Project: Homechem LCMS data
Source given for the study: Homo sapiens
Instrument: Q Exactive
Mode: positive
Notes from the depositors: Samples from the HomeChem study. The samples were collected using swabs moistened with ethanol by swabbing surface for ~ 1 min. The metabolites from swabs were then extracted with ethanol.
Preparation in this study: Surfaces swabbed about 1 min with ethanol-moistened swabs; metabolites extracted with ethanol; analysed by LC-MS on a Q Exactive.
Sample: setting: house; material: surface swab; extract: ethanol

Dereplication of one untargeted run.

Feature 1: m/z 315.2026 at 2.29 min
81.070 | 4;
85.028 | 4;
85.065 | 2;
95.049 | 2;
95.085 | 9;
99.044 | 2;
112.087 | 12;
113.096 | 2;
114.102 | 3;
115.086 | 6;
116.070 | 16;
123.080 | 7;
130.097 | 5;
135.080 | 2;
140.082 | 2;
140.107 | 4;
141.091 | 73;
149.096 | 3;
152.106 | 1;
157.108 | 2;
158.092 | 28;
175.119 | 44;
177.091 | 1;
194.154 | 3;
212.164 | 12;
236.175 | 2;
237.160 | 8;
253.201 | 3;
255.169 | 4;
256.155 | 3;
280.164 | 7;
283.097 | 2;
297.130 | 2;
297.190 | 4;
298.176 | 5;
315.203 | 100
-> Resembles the [M+H]+ spectrum of a known compound (CCCC=CC(=O)NC(CCCNC(=N)N)C(=O)O, m/z 271.1765); the precursor differs by +C2H4O. (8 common, 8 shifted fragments) Likely C14H26N4O4, observed as [M+H]+. The link is tentative.
Peak formulas, by exact mass: m/z 315.203 precursor; m/z 298.176 C14H24N3O4+ loss of NH3; m/z 256.155 C13H22NO4+ loss of CH5N3; m/z 255.169 C13H23N2O3+ loss of CH4N2O; m/z 237.160 C13H21N2O2+ loss of CH6N2O2; m/z 212.164 C12H22NO2+ loss of C2H5N3O2; m/z 175.119 C6H15N4O2+ loss of C8H12O2; m/z 158.092 C6H12N3O2+ loss of C8H15NO2; m/z 157.108 C6H13N4O+ loss of C8H14O3; m/z 141.091 C8H13O2+ loss of C6H14N4O2; m/z 140.082 C6H10N3O+ loss of C8H17NO3; m/z 130.097 C5H12N3O+ loss of C9H15NO3; m/z 123.080 C8H11O+ loss of C6H16N4O3; m/z 116.070 C5H10NO2+ loss of C9H17N3O2; m/z 115.086 C5H11N2O+; m/z 114.102 C5H12N3+; m/z 113.096 C7H13O+; m/z 112.087 C5H10N3+

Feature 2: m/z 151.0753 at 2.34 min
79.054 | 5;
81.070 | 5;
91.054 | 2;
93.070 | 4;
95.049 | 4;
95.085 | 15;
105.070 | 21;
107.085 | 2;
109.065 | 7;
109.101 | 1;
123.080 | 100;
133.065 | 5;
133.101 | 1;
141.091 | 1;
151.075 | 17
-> The ion is C9H11O2+.
Peak formulas, by exact mass: m/z 151.075 precursor; m/z 133.065 C9H9O+ loss of H2O; m/z 123.080 C8H11O+ loss of CO; m/z 109.065 C7H9O+ loss of C2H2O; m/z 105.070 C8H9+ loss of CH2O2; m/z 95.085 C7H11+ loss of C2O2; m/z 93.070 C7H9+ loss of C2H2O2; m/z 81.070 C6H9+ loss of C3H2O2; m/z 79.054 C6H7+ loss of C3H4O2

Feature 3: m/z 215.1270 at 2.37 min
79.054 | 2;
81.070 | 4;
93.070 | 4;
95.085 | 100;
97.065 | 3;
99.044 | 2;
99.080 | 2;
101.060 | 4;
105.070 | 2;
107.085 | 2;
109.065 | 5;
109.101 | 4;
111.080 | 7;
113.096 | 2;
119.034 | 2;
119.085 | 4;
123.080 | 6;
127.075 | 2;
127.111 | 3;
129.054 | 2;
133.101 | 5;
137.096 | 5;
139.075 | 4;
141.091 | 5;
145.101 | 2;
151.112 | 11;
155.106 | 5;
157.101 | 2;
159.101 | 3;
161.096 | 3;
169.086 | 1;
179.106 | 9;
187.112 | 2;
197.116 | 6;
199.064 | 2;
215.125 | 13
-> The ion is C11H19O4+.
Peak formulas, by exact mass: m/z 197.116 C11H17O3+ loss of H2O; m/z 179.106 C11H15O2+ loss of 2 H2O; m/z 155.106 C9H15O2+ loss of C2H4O2; m/z 151.112 C10H15O+ loss of CH2O2 + H2O; m/z 141.091 C8H13O2+ loss of C3H6O2; m/z 139.075 C8H11O2+ loss of C3H8O2; m/z 137.096 C9H13O+ loss of C2H6O3; m/z 133.101 C10H13+ loss of CH6O4; m/z 123.080 C8H11O+ loss of C3H8O3; m/z 111.080 C7H11O+ loss of C4H8O3; m/z 109.065 C7H9O+ loss of C4H10O3; m/z 95.085 C7H11+ loss of C4H8O4; m/z 81.070 C6H9+ loss of C5H10O4

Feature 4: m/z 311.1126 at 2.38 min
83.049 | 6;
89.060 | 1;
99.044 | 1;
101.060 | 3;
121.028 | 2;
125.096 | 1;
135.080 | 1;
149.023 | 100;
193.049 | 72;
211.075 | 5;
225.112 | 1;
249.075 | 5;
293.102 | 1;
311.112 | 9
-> Ion C15H19O7+, likely [M+H]+ of C15H18O7; structure open.
Peak formulas, by exact mass: m/z 311.112 precursor; m/z 249.075 C13H13O5+ loss of C2H6O2; m/z 211.075 C14H11O2+ loss of CH8O5; m/z 193.049 C10H9O4+ loss of C5H10O3; m/z 149.023 C8H5O3+ loss of C7H14O4; m/z 83.049 C5H7O+

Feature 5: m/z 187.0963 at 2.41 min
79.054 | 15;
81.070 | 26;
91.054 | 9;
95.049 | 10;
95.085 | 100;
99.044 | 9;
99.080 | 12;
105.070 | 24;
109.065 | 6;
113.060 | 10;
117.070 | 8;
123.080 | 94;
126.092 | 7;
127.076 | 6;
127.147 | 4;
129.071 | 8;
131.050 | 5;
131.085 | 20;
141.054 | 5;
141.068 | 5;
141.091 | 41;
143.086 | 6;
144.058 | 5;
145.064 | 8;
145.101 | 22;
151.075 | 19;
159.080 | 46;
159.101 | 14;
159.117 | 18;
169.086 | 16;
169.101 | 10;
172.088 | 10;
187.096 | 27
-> The ion is C9H15O4+.
Peak formulas, by exact mass: m/z 187.096 precursor; m/z 169.086 C9H13O3+ loss of H2O; m/z 159.101 C8H15O3+ loss of CO; m/z 151.075 C9H11O2+ loss of 2 H2O; m/z 141.091 C8H13O2+ loss of CH2O2; m/z 141.054 C7H9O3+ loss of C2H6O; m/z 127.076 C7H11O2+ loss of C2H4O2; m/z 123.080 C8H11O+ loss of CH2O2 + H2O; m/z 113.060 C6H9O2+ loss of C3H6O2; m/z 109.065 C7H9O+ loss of C2H6O3; m/z 105.070 C8H9+ loss of CH6O4; m/z 99.080 C6H11O+ loss of C3H4O3; m/z 99.044 C5H7O2+ loss of C4H8O2; m/z 95.085 C7H11+ loss of C2H4O4; m/z 95.049 C6H7O+ loss of C3H8O3; m/z 91.054 C7H7+ loss of C2H8O4; m/z 81.070 C6H9+ loss of C3H6O4; m/z 79.054 C6H7+ loss of C3H8O4
